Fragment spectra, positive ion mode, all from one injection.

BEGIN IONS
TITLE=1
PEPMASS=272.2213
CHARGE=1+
81.0699 105 C6H9+
83.0857 30
93.0697 43 C7H9+
95.0854 179 C7H11+
99.0803 43 C6H11O+
105.0698 65 C8H9+
107.0854 64 C8H11+
109.1011 170 C8H13+
111.0801 48 C7H11O+
113.0961 32 C7H13O+
119.0853 34 C9H11+
121.1010 179 C9H13+
123.1167 64 C9H15+
135.1166 50 C10H15+
137.0962 28 C9H13O+
145.1012 73 C11H13+
159.1167 70 C12H15+
161.1323 163 C12H17+
163.1118 31
177.1275 29 C12H17O+ (C3H13NO2 lost)
177.1639 48 C13H21+ (C2H9NO3 lost)
191.1791 226 C14H23+ (CH7NO3 lost)
201.1635 348 C15H21+ (H9NO3 lost)
209.1899 76 C14H25O+ (CH5NO2 lost)
219.1742 211 C15H23O+ (2 H2O + NH3 lost)
237.1846 999 C15H25O2+ (H2O + NH3 lost)
254.2475 67
255.1951 517
END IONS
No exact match. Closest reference: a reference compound, C=CC(C)(O)CCC=C(C)C1CC=C(C)C(=O)O1 ([M+NH4]+ 268.1907), shifted by +4.0313 (+H4). That gives C15H26O3 ([M+NH4]+). The scaffold is a hypothesis. tR 4.2 min.

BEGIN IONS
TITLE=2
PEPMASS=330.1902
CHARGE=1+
81.0700 109 C6H9+
82.0654 23
83.0853 30
90.9766 63
93.0699 42 C7H9+
95.0856 59 C7H11+
99.0805 28
106.0649 26
109.1012 126 C8H13+
113.0597 999 C6H9O2+
121.1014 27
123.1167 111 C9H15+
133.1014 25
135.1169 50 C10H15+
138.1275 107 C9H16N+
149.1328 36
203.1805 26
220.9347 32
241.1952 40
253.1433 176 C14H21O4+ (C2H7NO2 lost)
270.1697 43 C14H24NO4+ (C2H4O2 lost)
274.1788 60
277.2154 156
295.2259 141
END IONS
Ion formula C16H28NO6+; adduct and structure open. Another ion of the same compound would help confirm this. tR 4.0 min.

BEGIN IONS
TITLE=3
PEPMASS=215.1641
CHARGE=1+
81.0700 725 C6H9+
83.0857 321 C6H11+
85.0650 615 C5H9O+
95.0855 825 C7H11+
97.0647 199 C6H9O+
99.0803 278 C6H11O+
105.0698 266 C8H9+
107.0854 198 C8H11+
109.0647 211 C7H9O+
109.1014 267 C8H13+
113.0595 160 C6H9O2+
115.0751 159 C6H11O2+
119.0855 358 C9H11+ (C3H12O3 lost)
121.1011 245 C9H13+ (C3H10O3 lost)
123.0803 241
123.1168 200 C9H15+ (C3H8O3 lost)
127.0753 370 C7H11O2+ (C5H12O lost)
133.1011 245 C10H13+ (C2H10O3 lost)
135.1169 225 C10H15+ (C2H8O3 lost)
137.0961 248 C9H13O+ (C3H10O2 lost)
137.1324 395 C10H17+ (C2H6O3 lost)
141.0911 178 C8H13O2+ (C4H10O lost)
151.1480 198 C11H19+ (CH2O2 + H2O lost)
156.0808 733
161.1324 999 C12H17+ (3 H2O lost)
179.1430 867 C12H19O+ (2 H2O lost)
197.1534 571 C12H21O2+ (H2O lost)
198.0920 275
END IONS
Ion C12H23O3+, likely [M+H]+ of C12H22O3; structure open. tR 3.1 min.

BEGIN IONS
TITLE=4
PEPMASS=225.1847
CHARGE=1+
81.0700 875 C6H9+
83.0856 245 C6H11+
85.0647 231 C5H9O+
93.0698 400 C7H9+
95.0855 989 C7H11+
97.0648 214 C6H9O+
99.0440 317 C5H7O2+
105.0698 328 C8H9+
107.0854 396 C8H11+
109.0647 261 C7H9O+
109.1012 628 C8H13+
119.0855 476 C9H11+
121.1011 316 C9H13+
123.0802 371 C8H11O+
123.1168 448 C9H15+
125.0960 205 C8H13O+
133.1011 448
135.1167 264 C10H15+ (C4H10O2 lost)
147.1166 307 C11H15+ (C3H10O2 lost)
149.1325 553 C11H17+ (C3H8O2 lost)
151.1117 337 C10H15O+ (C4H10O lost)
161.1324 999 C12H17+ (C2H8O2 lost)
171.1168 312
179.1429 372 C12H19O+ (C2H6O lost)
189.1273 410
189.1636 359 C14H21+ (2 H2O lost)
207.1378 367
225.1823 323 precursor
END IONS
Ion formula C14H25O2+; adduct and structure open. tR 3.5 min.

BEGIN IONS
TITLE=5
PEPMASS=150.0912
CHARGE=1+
105.0700 7
106.0650 8 C7H8N+ (C2H4O lost)
107.0729 101 C7H9N+•
120.0808 82 C8H10N+ (CH2O lost)
121.0886 25
122.0964 312 C8H12N+ (CO lost)
134.0600 7 C8H8NO+ (CH4 lost)
135.0678 39 C8H9NO+•
150.0914 999 precursor
END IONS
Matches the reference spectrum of 4-(Dimethylamino)benzaldehyde. Formula C9H11NO, ion [M+H]+, structure CN(C)c1ccc(C=O)cc1. Ambiguous: N-(2,4-Dimethylphenyl)formamide (Cc1ccc(NC=O)c(C)c1) fits too. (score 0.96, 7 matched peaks). tR 3.0 min.

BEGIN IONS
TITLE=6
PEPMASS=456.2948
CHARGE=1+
83.0492 114 C5H7O+
101.0598 32
107.0490 111 C7H7O+
113.0594 28
140.0679 41
149.0599 95 C9H9O2+
161.0808 999 C7H13O4+
163.1118 116 C11H15O+
203.0910 24
219.1746 177 C15H23O+
267.1225 307 C14H19O5+
309.1328 604
323.1848 147 C18H27O5+
327.1432 211 C16H23O7+
365.1957 249
383.2061 29
END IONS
Ion C24H42NO7+, likely [M+NH4]+ of C24H38O7; structure open. tR 4.7 min.
Structure candidates for C24H38O7 [M+NH4]+, most likely first: CC(=O)OCC(CO)(CO)COC(=O)CCc1cc(C(C)(C)C)c(O)c(C(C)(C)C)c1 (in silico) (20%); not listed (80%)

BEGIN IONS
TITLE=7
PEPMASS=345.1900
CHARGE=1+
95.0855 38
155.0699 73 C8H11O3+
167.1066 55 C10H15O2+
169.0858 999 C9H13O3+
179.1428 45 C12H19O+
197.0807 940 C10H13O4+
207.1376 43 C13H19O2+
253.1431 65 C14H21O4+ (C3H8O3 lost)
327.1807 56 C17H27O6+ (H2O lost)
END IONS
Ion formula probably C17H29O7+. tR 4.1 min.

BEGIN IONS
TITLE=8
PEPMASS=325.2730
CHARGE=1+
81.0700 531 C6H9+
83.0856 214 C6H11+
93.0697 163 C7H9+
95.0855 661 C7H11+
97.1010 192 C7H13+
107.0855 173 C8H11+
109.1009 512 C8H13+
111.0805 132 C7H11O+
121.1011 320 C9H13+
123.1168 377 C9H15+
133.1012 100 C10H13+
135.1167 240 C10H15+
137.1325 152 C10H17+
149.1325 173 C11H17+
151.1483 99 C11H19+
161.1323 143 C12H17+
163.1117 145 C11H15O+
163.1479 200 C12H19+
191.1062 226
191.1792 117 C14H23+
209.1173 550
219.1010 141
237.1118 467
269.1376 138
271.2413 140 C20H31+ (3 H2O lost)
289.2519 217 C20H33O+ (2 H2O lost)
307.2628 999 C20H35O2+ (H2O lost)
325.2727 114 precursor
END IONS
Ion formula C20H37O3+; adduct and structure open. tR 5.7 min.

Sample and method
Sample origin: Homo sapiens
Instrument: Q Exactive
Preparation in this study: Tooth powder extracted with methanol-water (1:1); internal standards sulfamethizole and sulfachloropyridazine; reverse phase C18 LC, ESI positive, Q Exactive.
Clinical group: no disease reported
Extract: methanol-water (1:1)
Method: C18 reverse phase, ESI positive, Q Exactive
Material: tooth powder
Title: phase2 1000 teeth
Repository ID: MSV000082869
